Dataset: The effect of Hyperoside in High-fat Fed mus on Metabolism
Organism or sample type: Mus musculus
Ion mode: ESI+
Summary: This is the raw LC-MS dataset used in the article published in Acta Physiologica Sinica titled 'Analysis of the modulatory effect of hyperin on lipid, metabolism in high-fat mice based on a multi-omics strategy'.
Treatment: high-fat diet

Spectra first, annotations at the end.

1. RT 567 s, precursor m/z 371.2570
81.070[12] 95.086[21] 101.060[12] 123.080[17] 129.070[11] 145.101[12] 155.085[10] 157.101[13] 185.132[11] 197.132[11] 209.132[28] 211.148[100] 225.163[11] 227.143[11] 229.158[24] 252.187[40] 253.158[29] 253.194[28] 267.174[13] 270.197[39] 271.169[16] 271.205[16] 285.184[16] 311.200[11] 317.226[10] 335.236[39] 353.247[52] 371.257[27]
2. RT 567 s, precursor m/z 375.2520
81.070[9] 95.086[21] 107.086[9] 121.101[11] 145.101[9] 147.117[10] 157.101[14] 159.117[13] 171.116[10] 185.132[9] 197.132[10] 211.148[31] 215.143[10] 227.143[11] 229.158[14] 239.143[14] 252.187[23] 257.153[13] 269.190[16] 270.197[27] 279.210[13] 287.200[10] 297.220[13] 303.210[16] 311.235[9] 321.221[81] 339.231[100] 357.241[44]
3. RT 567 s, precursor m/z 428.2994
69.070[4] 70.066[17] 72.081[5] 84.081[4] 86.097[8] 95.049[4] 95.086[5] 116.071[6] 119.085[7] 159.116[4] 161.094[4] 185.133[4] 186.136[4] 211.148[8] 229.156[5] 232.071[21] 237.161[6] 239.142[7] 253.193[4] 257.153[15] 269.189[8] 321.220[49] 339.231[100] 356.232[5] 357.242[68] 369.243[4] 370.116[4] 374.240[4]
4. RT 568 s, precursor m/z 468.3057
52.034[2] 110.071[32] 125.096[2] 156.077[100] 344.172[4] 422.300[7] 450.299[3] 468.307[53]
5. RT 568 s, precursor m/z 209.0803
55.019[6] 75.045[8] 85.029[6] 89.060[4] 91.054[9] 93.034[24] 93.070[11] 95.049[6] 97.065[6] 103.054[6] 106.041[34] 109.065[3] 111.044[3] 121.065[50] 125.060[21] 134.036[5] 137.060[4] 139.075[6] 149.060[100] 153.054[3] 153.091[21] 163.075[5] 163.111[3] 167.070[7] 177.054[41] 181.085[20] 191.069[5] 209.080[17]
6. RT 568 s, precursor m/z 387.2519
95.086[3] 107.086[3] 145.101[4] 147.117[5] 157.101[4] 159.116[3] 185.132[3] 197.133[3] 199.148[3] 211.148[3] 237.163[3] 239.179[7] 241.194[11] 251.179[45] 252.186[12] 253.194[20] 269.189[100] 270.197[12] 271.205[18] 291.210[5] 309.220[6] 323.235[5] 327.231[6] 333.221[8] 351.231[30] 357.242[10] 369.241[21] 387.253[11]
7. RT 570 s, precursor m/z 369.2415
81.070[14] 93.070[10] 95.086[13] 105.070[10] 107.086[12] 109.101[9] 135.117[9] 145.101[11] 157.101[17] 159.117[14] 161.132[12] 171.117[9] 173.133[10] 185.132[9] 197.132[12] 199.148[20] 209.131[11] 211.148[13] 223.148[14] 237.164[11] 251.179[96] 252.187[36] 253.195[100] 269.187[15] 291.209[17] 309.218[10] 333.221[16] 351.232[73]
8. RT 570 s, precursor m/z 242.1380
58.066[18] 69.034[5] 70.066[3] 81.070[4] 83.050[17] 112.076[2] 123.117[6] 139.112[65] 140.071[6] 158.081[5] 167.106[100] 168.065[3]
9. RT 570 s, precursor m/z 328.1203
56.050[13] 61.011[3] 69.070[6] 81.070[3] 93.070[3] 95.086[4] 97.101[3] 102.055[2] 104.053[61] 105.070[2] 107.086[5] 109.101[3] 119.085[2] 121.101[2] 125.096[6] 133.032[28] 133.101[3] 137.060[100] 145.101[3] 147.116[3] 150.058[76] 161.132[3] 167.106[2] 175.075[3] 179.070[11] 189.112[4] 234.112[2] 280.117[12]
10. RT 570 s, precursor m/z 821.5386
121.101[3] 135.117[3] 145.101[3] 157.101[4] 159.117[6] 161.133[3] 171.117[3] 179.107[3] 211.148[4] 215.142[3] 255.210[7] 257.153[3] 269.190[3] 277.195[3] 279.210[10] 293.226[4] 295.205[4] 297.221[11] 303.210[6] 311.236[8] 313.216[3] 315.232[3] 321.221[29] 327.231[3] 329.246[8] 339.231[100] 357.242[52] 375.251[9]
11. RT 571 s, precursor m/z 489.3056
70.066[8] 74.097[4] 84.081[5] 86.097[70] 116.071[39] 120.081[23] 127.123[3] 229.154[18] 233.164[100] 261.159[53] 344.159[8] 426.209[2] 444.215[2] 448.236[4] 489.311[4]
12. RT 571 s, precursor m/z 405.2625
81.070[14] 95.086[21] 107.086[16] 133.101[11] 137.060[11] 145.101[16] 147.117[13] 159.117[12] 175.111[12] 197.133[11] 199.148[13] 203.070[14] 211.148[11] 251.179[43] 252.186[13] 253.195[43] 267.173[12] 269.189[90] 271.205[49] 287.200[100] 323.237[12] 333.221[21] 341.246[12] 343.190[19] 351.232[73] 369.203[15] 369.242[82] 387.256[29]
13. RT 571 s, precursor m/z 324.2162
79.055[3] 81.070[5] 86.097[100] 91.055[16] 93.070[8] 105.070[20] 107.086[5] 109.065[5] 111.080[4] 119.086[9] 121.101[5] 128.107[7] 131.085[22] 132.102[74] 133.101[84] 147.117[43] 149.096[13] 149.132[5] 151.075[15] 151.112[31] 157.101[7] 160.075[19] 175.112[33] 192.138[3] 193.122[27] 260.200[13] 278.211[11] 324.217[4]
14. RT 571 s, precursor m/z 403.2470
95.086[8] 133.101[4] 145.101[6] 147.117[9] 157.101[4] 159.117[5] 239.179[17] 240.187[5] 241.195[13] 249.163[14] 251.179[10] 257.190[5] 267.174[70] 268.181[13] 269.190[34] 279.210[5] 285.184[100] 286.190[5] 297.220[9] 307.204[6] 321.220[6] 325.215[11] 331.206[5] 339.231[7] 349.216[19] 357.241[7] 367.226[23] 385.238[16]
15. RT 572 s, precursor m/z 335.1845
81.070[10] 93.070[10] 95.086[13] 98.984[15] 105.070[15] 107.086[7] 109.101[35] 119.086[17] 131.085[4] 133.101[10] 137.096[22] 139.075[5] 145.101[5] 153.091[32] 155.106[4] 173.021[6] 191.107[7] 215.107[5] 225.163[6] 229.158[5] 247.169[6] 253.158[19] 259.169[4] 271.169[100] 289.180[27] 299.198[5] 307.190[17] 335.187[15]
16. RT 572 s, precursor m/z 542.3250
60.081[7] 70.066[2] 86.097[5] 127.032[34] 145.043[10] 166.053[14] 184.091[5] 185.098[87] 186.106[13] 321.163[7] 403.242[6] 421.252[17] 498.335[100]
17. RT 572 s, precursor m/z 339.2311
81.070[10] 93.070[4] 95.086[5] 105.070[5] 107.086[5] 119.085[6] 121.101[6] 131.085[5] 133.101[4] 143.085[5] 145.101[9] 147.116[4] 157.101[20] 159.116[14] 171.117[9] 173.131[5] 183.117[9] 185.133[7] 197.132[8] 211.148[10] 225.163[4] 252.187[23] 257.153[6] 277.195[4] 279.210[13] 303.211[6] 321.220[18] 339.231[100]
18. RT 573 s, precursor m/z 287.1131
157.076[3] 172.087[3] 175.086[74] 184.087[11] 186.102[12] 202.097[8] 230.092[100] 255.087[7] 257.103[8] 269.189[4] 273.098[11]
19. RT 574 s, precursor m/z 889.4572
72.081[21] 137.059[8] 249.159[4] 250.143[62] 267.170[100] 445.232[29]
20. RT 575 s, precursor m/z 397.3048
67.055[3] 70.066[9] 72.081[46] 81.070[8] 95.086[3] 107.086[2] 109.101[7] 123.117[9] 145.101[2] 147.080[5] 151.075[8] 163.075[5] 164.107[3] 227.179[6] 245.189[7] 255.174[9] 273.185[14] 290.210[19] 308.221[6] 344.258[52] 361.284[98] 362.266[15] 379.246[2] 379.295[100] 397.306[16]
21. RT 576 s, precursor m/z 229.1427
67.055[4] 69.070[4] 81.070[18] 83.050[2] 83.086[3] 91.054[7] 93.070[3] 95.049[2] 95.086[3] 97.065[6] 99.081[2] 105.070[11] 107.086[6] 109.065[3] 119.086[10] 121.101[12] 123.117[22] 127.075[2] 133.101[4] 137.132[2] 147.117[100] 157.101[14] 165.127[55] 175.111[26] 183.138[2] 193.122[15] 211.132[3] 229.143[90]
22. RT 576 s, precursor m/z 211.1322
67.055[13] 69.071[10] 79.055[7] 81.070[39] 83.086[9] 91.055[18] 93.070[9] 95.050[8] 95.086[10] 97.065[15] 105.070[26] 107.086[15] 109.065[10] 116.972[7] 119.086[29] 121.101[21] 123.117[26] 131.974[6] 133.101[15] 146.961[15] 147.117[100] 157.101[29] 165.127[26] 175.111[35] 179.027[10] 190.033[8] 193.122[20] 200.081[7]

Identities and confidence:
1 (371.2570): Ion formula C24H35O3+; adduct and structure open. Estimated probability 0.99.
Fragment ions: 371.257 = precursor; 353.247 = C24H33O2+ (H2O lost); 335.236 = C24H31O+ (2 H2O lost); 317.226 = C24H29+ (3 H2O lost); 311.200 = C21H27O2+ (C3H8O lost); 285.184 = C19H25O2+ (C5H10O lost); 271.205 = C19H27O+ (C5H8O2 lost); 271.169 = C18H23O2+ (C6H12O lost); 270.197 = C19H26O+•; 267.174 = C19H23O+ (C5H12O2 lost); 253.194 = C19H25+ (C5H10O3 lost); 253.158 = C18H21O+ (C6H14O2 lost); 252.187 = C19H24+•; 229.158 = C16H21O+ (C8H14O2 lost); 227.143 = C16H19O+ (C8H16O2 lost); 225.163 = C17H21+ (C7H14O3 lost); 211.148 = C16H19+ (C8H16O3 lost); 209.132 = C16H17+ (C8H18O3 lost); 197.132 = C15H17+ (C9H18O3 lost); 185.132 = C14H17+ (C10H18O3 lost); 157.101 = C12H13+; 155.085 = C12H11+; 145.101 = C11H13+; 129.070 = C10H9+; 123.080 = C8H11O+; 101.060 = C5H9O2+; 95.086 = C7H11+; 81.070 = C6H9+
2 (375.2520): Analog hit: Nor-3k, 7a-COOH | CC(CC(=O)O)C1CCC2C3C(O)CC4CC(=O)CCC4(C)C3CCC12C | [M+H]+ | delta -2.0157 | -H2. Ion C23H35O4+, neutral C23H34O4. The link is tentative.
Fragment ions: 357.241 = C23H33O3+ (H2O lost); 339.231 = C23H31O2+ (2 H2O lost); 321.221 = C23H29O+ (3 H2O lost); 303.210 = C23H27+ (H8O4 lost); 297.220 = C21H29O+ (C2H6O3 lost); 279.210 = C21H27+ (C2H8O4 lost); 269.190 = C19H25O+ (C4H10O3 lost); 229.158 = C16H21O+ (C7H14O3 lost); 227.143 = C16H19O+ (C7H16O3 lost); 215.143 = C15H19O+ (C8H16O3 lost); 211.148 = C16H19+ (C7H16O4 lost); 197.132 = C15H17+ (C8H18O4 lost); 185.132 = C14H17+ (C9H18O4 lost); 171.116 = C13H15+; 159.117 = C12H15+; 157.101 = C12H13+; 147.117 = C11H15+; 145.101 = C11H13+; 121.101 = C9H13+; 107.086 = C8H11+; 95.086 = C7H11+
3 (428.2994): Ion C23H42NO6+, likely [M+NH4]+ of C23H38O6; structure open. Likely class: Steroids and steroid derivatives. Estimated probability 0.91.
Fragment ions: 357.242 = C23H33O3+ (H9NO3 lost); 339.231 = C23H31O2+ (H11NO4 lost); 211.148 = C16H19+; 185.133 = C14H17+; 159.116 = C12H15+; 119.085 = C9H11+; 95.086 = C7H11+; 95.049 = C6H7O+; 69.070 = C5H9+
4 (468.3057): Ion C24H42N3O6+, likely [M+H]+ of C24H41N3O6; structure open. Estimated probability 0.96.
Fragment ions: 468.307 = precursor; 156.077 = C6H10N3O2+; 110.071 = C5H8N3+
5 (209.0803): Ion formula C11H13O4+; adduct and structure open. Estimated probability 1.00.
Fragment ions: 209.080 = precursor; 191.069 = C11H11O3+ (H2O lost); 181.085 = C10H13O3+ (CO lost); 177.054 = C10H9O3+ (CH4O lost); 167.070 = C9H11O3+ (C2H2O lost); 163.075 = C10H11O2+ (CH2O2 lost); 153.091 = C9H13O2+ (C2O2 lost); 149.060 = C9H9O2+ (C2H4O2 lost); 139.075 = C8H11O2+ (C3H2O2 lost); 125.060 = C7H9O2+ (C4H4O2 lost); 121.065 = C8H9O+ (C3H4O3 lost); 106.041 = C7H6O+•; 103.054 = C8H7+ (C3H6O4 lost); 97.065 = C6H9O+ (C5H4O3 lost); 95.049 = C6H7O+ (C5H6O3 lost); 93.070 = C7H9+ (C4H4O4 lost); 93.034 = C6H5O+ (C5H8O3 lost); 91.054 = C7H7+ (C4H6O4 lost); 85.029 = C4H5O2+ (C7H8O2 lost); 75.045 = C3H7O2+ (C8H6O2 lost); 55.019 = C3H3O+ (C8H10O3 lost)
6 (387.2519): Ion formula C24H35O4+; adduct and structure open. Likely class: Steroids and steroid derivatives. Co-elutes with 12, which gives this ion as a fragment: possibly formed in the source.
Fragment ions: 387.253 = precursor; 369.241 = C24H33O3+ (H2O lost); 357.242 = C23H33O3+ (CH2O lost); 351.231 = C24H31O2+ (2 H2O lost); 333.221 = C24H29O+ (3 H2O lost); 327.231 = C22H31O2+ (C2H4O2 lost); 291.210 = C22H27+ (C2H8O4 lost); 271.205 = C19H27O+ (C5H8O3 lost); 269.189 = C19H25O+ (C5H10O3 lost); 253.194 = C19H25+ (C5H10O4 lost); 252.186 = C19H24+•; 251.179 = C19H23+ (C5H12O4 lost); 241.194 = C18H25+ (C6H10O4 lost); 239.179 = C18H23+ (C6H12O4 lost); 147.117 = C11H15+
7 (369.2415): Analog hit: a known compound | CC(C(O)CC(=O)O)C1CCC2C3C(O)CC4CC(O)CCC4(C)C3CCC12C | [M+H-2H2O]+ | delta -4.0313 | -H4. That gives C24H33O3+. The link is tentative. May be an in-source fragment of 6.
Fragment ions: 351.232 = C24H31O2+ (H2O lost); 333.221 = C24H29O+ (2 H2O lost); 253.195 = C19H25+ (C5H8O3 lost); 252.187 = C19H24+•; 251.179 = C19H23+ (C5H10O3 lost); 223.148 = C17H19+ (C7H14O3 lost); 211.148 = C16H19+ (C8H14O3 lost); 199.148 = C15H19+ (C9H14O3 lost); 197.132 = C15H17+ (C9H16O3 lost); 185.132 = C14H17+ (C10H16O3 lost); 173.133 = C13H17+ (C11H16O3 lost); 171.117 = C13H15+ (C11H18O3 lost); 161.132 = C12H17+; 159.117 = C12H15+; 157.101 = C12H13+; 145.101 = C11H13+; 135.117 = C10H15+; 109.101 = C8H13+; 107.086 = C8H11+; 105.070 = C8H9+; 95.086 = C7H11+
8 (242.1380): Ion C12H20NO4+, likely [M+H]+ of C12H19NO4; structure open. Likely class: Carboxylic acids and derivatives. Estimated probability 0.95.
Candidates for C12H19NO4 [M+H]+, with the chance of each: CC(C)=CC(=O)CC(C)CC(=O)NCC(=O)O (in silico), p=0.13; none of these, p=0.87
Fragment ions: 167.106 = C10H15O2+ (C2H5NO2 lost); 158.081 = C7H12NO3+ (C5H8O lost); 140.071 = C7H10NO2+ (C5H10O2 lost); 139.112 = C9H15O+ (C3H5NO3 lost); 123.117 = C9H15+ (C3H5NO4 lost); 83.050 = C5H7O+ (C7H13NO3 lost); 81.070 = C6H9+ (C6H11NO4 lost); 69.034 = C4H5O+ (C8H15NO3 lost); 58.066 = C3H8N+ (C9H12O4 lost)
9 (328.1203): Ion C15H22NO5S+, likely [M+H]+ of C15H21NO5S; structure open. Likely class: Carboxylic acids and derivatives. Estimated probability 0.99.
Candidates for C15H21NO5S [M+H]+, with the chance of each: COc1cc(CCC(=O)NC(CCSC)C(=O)O)ccc1O (in silico), p=0.20; COc1ccc(CCC(=O)NC(CCSC)C(=O)O)cc1O (in silico), p=0.04; none of these, p=0.76
Fragment ions: 280.117 = C14H18NO5+ (CH4S lost); 189.112 = C9H17O4+ (C6H5NOS lost); 179.070 = C10H11O3+ (C5H11NO2S lost); 150.058 = C5H12NO2S+ (C10H10O3 lost); 137.060 = C8H9O2+ (C7H13NO3S lost); 133.032 = C5H9O2S+ (C10H13NO3 lost); 125.096 = C8H13O+; 107.086 = C8H11+; 104.053 = C4H10NS+; 69.070 = C5H9+; 56.050 = C3H6N+
10 (821.5386): Ion formula C46H77O12+; adduct and structure open. Likely class: Steroids and steroid derivatives. Estimated probability 0.94.
Fragment ions: 357.242 = C23H33O3+; 339.231 = C23H31O2+; 321.221 = C23H29O+; 311.236 = C22H31O+; 303.210 = C23H27+; 297.221 = C21H29O+; 255.210 = C19H27+; 211.148 = C16H19+; 159.117 = C12H15+; 157.101 = C12H13+
11 (489.3056): Ion C26H41N4O5+, likely [M+H]+ of C26H40N4O5; structure open.
Candidates for C26H40N4O5 [M+H]+, with the chance of each: CCC(C)C(N)C(=O)NC(Cc1ccccc1)C(=O)NC(C(=O)N1CCCC1C(=O)O)C(C)CC (in silico), p=0.09; CCC(C)C(N)C(=O)NC(Cc1ccccc1)C(=O)NC(CC(C)C)C(=O)N1CCCC1C(=O)O (in silico), p=0.03; CCC(C)C(NC(=O)C(Cc1ccccc1)NC(=O)C(N)CC(C)C)C(=O)N1CCCC1C(=O)O (in silico), p=0.03; none of these, p=0.85
Fragment ions: 489.311 = precursor; 344.159 = C18H22N3O4+ (C8H19NO lost); 261.159 = C15H21N2O2+; 233.164 = C14H21N2O+; 229.154 = C11H21N2O3+; 120.081 = C8H10N+; 116.071 = C5H10NO2+; 86.097 = C5H12N+; 84.081 = C5H10N+; 70.066 = C4H8N+
12 (405.2625): Ion formula C24H37O5+; adduct and structure open. Likely class: Steroids and steroid derivatives.
Fragment ions: 369.242 = C24H33O3+ (2 H2O lost); 351.232 = C24H31O2+ (3 H2O lost); 343.190 = C21H27O4+ (C3H10O lost); 333.221 = C24H29O+ (H8O4 lost); 323.237 = C23H31O+ (CH6O4 lost); 287.200 = C19H27O2+ (C5H10O3 lost); 271.205 = C19H27O+ (C5H10O4 lost); 269.189 = C19H25O+ (C5H12O4 lost); 253.195 = C19H25+ (C5H12O5 lost); 252.186 = C19H24+•; 211.148 = C16H19+ (C8H18O5 lost); 203.070 = C12H11O3+; 199.148 = C15H19+; 197.133 = C15H17+; 175.111 = C12H15O+; 159.117 = C12H15+; 147.117 = C11H15+; 145.101 = C11H13+; 137.060 = C8H9O2+; 133.101 = C10H13+; 107.086 = C8H11+; 95.086 = C7H11+; 81.070 = C6H9+
13 (324.2162): [M+H]+ of C18H29NO4: JA-L-Ile, CCC=CCC1C(=O)CCC1CC(=O)NC(C(=O)O)C(C)CC, or an isomer much like it. Likely class: Carboxylic acids and derivatives. Estimated probability 0.92.
Candidates for C18H29NO4 [M+H]+, with the chance of each: JA-L-Ile, CCC=CCC1C(=O)CCC1CC(=O)NC(C(=O)O)C(C)CC, p=0.92; CCC=CCC1C(=O)CCC1CC(=O)NC(CC(C)C)C(=O)O, p=0.03; none of these, p=0.05
Fragment ions: 324.217 = precursor; 278.211 = C17H28NO2+ (CH2O2 lost); 260.200 = C17H26NO+ (CH2O2 + H2O lost); 193.122 = C12H17O2+ (C6H13NO2 lost); 175.112 = C12H15O+ (C6H15NO3 lost); 160.075 = C10H10NO+ (C8H20O3 lost); 157.101 = C12H13+ (C6H17NO4 lost); 151.112 = C10H15O+ (C8H15NO3 lost); 151.075 = C9H11O2+ (C9H19NO2 lost); 149.132 = C11H17+ (C7H13NO4 lost); 149.096 = C10H13O+ (C8H17NO3 lost); 147.117 = C11H15+ (C7H15NO4 lost); 133.101 = C10H13+ (C8H17NO4 lost); 132.102 = C6H14NO2+ (C12H16O2 lost); 131.085 = C10H11+ (C8H19NO4 lost); 128.107 = C7H14NO+ (C11H16O3 lost); 121.101 = C9H13+; 119.086 = C9H11+; 109.065 = C7H9O+; 107.086 = C8H11+; 105.070 = C8H9+; 93.070 = C7H9+; 91.055 = C7H7+; 86.097 = C5H12N+; 81.070 = C6H9+
14 (403.2470): Ion formula C24H35O5+; adduct and structure open. Estimated probability 0.99.
Fragment ions: 385.238 = C24H33O4+ (H2O lost); 367.226 = C24H31O3+ (2 H2O lost); 357.241 = C23H33O3+ (CH2O2 lost); 349.216 = C24H29O2+ (3 H2O lost); 339.231 = C23H31O2+ (CH2O2 + H2O lost); 331.206 = C24H27O+ (H8O4 lost); 325.215 = C22H29O2+ (C2H6O3 lost); 285.184 = C19H25O2+ (C5H10O3 lost); 279.210 = C21H27+ (C3H8O5 lost); 269.190 = C19H25O+ (C5H10O4 lost); 267.174 = C19H23O+ (C5H12O4 lost); 257.190 = C18H25O+ (C6H10O4 lost); 251.179 = C19H23+ (C5H12O5 lost); 241.195 = C18H25+ (C6H10O5 lost); 239.179 = C18H23+ (C6H12O5 lost); 159.117 = C12H15+; 157.101 = C12H13+; 147.117 = C11H15+; 145.101 = C11H13+; 133.101 = C10H13+; 95.086 = C7H11+
15 (335.1845): Ion formula C19H27O5+; adduct and structure open. Estimated probability 0.98.
Fragment ions: 335.187 = precursor; 307.190 = C18H27O4+ (CO lost); 289.180 = C18H25O3+ (CH2O2 lost); 271.169 = C18H23O2+ (CH2O2 + H2O lost); 259.169 = C17H23O2+ (C2H4O3 lost); 253.158 = C18H21O+ (CH6O4 lost); 247.169 = C16H23O2+ (C3H4O3 lost); 225.163 = C17H21+ (C2H6O5 lost); 215.107 = C14H15O2+ (C5H12O3 lost); 191.107 = C12H15O2+ (C7H12O3 lost); 155.106 = C9H15O2+ (C10H12O3 lost); 153.091 = C9H13O2+ (C10H14O3 lost); 145.101 = C11H13+ (C8H14O5 lost); 139.075 = C8H11O2+ (C11H16O3 lost); 137.096 = C9H13O+ (C10H14O4 lost); 133.101 = C10H13+; 131.085 = C10H11+; 119.086 = C9H11+; 109.101 = C8H13+; 107.086 = C8H11+; 105.070 = C8H9+; 95.086 = C7H11+; 93.070 = C7H9+; 81.070 = C6H9+
16 (542.3250): Unassigned.
17 (339.2311): Ion formula C23H31O2+; adduct and structure open. Estimated probability 0.99.
Fragment ions: 339.231 = precursor; 321.220 = C23H29O+ (H2O lost); 303.211 = C23H27+ (2 H2O lost); 277.195 = C21H25+ (C2H6O2 lost); 257.153 = C17H21O2+ (C6H10 lost); 252.187 = C19H24+•; 225.163 = C17H21+ (C6H10O2 lost); 211.148 = C16H19+ (C7H12O2 lost); 197.132 = C15H17+ (C8H14O2 lost); 185.133 = C14H17+ (C9H14O2 lost); 183.117 = C14H15+ (C9H16O2 lost); 171.117 = C13H15+ (C10H16O2 lost); 159.116 = C12H15+ (C11H16O2 lost); 157.101 = C12H13+ (C11H18O2 lost); 147.116 = C11H15+ (C12H16O2 lost); 145.101 = C11H13+ (C12H18O2 lost); 143.085 = C11H11+ (C12H20O2 lost); 133.101 = C10H13+; 131.085 = C10H11+; 121.101 = C9H13+; 119.085 = C9H11+; 107.086 = C8H11+; 105.070 = C8H9+; 95.086 = C7H11+; 93.070 = C7H9+; 81.070 = C6H9+
18 (287.1131): Ion C14H15N4O3+, likely [M+H]+ of C14H14N4O3; structure open. Estimated probability 0.95.
Candidates for C14H14N4O3 [M+H]+, with the chance of each: 10-(methoxymethyl)-7,8-dimethylbenzo[g]pteridine-2,4-dione, COCn1c2nc(=O)[nH]c(=O)c-2nc2cc(C)c(C)cc21, p=0.32; 10-(2-hydroxyethyl)-7,8-dimethylbenzo[g]pteridine-2,4-dione, Cc1cc2nc3c(=O)[nH]c(=O)nc-3n(CCO)c2cc1C, p=0.08; COCn1c(=O)nc(O)c2nc3cc(C)c(C)cc3nc21 (in silico), p=0.04; Cc1cc2c(cc1C)[n+]([O-])c1c(=O)n(C)c(=O)nc-1n2C, p=0.03; none of these, p=0.53
Fragment ions: 273.098 = C13H13N4O3+ (CH2 lost); 257.103 = C13H13N4O2+ (CH2O lost); 230.092 = C12H12N3O2+ (C2H3NO lost); 202.097 = C11H12N3O+ (C3H3NO2 lost); 186.102 = C11H12N3+ (C3H3NO3 lost); 184.087 = C11H10N3+ (C3H5NO3 lost); 175.086 = C10H11N2O+ (C4H4N2O2 lost)
19 (889.4572): Ion formula C48H65N4O12+; adduct and structure open. Likely class: Phenols.
Candidates for C24H32N2O6 [2M+H]+, with the chance of each: JBIR-94, COc1cc(CCC(=O)NCCCCNC(=O)CCc2ccc(O)c(OC)c2)ccc1O, p=0.30; none of these, p=0.70
Fragment ions: 445.232 = C24H33N2O6+; 267.170 = C14H23N2O3+; 250.143 = C14H20NO3+; 249.159 = C14H21N2O2+; 137.059 = C8H9O2+; 72.081 = C4H10N+
20 (397.3048): Ion formula C22H41N2O4+; adduct and structure open.
Fragment ions: 397.306 = precursor; 379.295 = C22H39N2O3+ (H2O lost); 361.284 = C22H37N2O2+ (2 H2O lost); 344.258 = C22H34NO2+ (2 H2O + NH3 lost); 308.221 = C18H30NO3+ (C4H11NO lost); 163.075 = C10H11O2+; 151.075 = C9H11O2+; 147.080 = C10H11O+; 123.117 = C9H15+; 109.101 = C8H13+; 81.070 = C6H9+; 72.081 = C4H10N+; 70.066 = C4H8N+
21 (229.1427): Ion formula C12H21O4+; adduct and structure open. Estimated probability 1.00.
Fragment ions: 229.143 = precursor; 193.122 = C12H17O2+ (2 H2O lost); 175.111 = C12H15O+ (3 H2O lost); 165.127 = C11H17O+ (CH2O2 + H2O lost); 157.101 = C12H13+ (H8O4 lost); 147.117 = C11H15+ (CH6O4 lost); 133.101 = C10H13+ (C2H8O4 lost); 123.117 = C9H15+ (C3H6O4 lost); 121.101 = C9H13+ (C3H8O4 lost); 119.086 = C9H11+ (C3H10O4 lost); 107.086 = C8H11+ (C4H10O4 lost); 105.070 = C8H9+ (C4H12O4 lost); 97.065 = C6H9O+ (C6H12O3 lost); 91.054 = C7H7+ (C5H14O4 lost); 81.070 = C6H9+ (C6H12O4 lost)
22 (211.1322): Ion formula C12H19O3+; adduct and structure open. Possibly formed in the source.
Fragment ions: 193.122 = C12H17O2+ (H2O lost); 175.111 = C12H15O+ (2 H2O lost); 165.127 = C11H17O+ (CH2O2 lost); 157.101 = C12H13+ (3 H2O lost); 147.117 = C11H15+ (CH2O2 + H2O lost); 133.101 = C10H13+ (C2H6O3 lost); 123.117 = C9H15+ (C3H4O3 lost); 121.101 = C9H13+ (C3H6O3 lost); 119.086 = C9H11+ (C3H8O3 lost); 109.065 = C7H9O+ (C5H10O2 lost); 107.086 = C8H11+ (C4H8O3 lost); 105.070 = C8H9+ (C4H10O3 lost); 97.065 = C6H9O+ (C6H10O2 lost); 95.086 = C7H11+ (C5H8O3 lost); 95.050 = C6H7O+ (C6H12O2 lost); 93.070 = C7H9+ (C5H10O3 lost); 91.055 = C7H7+ (C5H12O3 lost); 83.086 = C6H11+ (C6H8O3 lost); 81.070 = C6H9+ (C6H10O3 lost); 79.055 = C6H7+ (C6H12O3 lost); 69.071 = C5H9+ (C7H10O3 lost); 67.055 = C5H7+ (C7H12O3 lost)
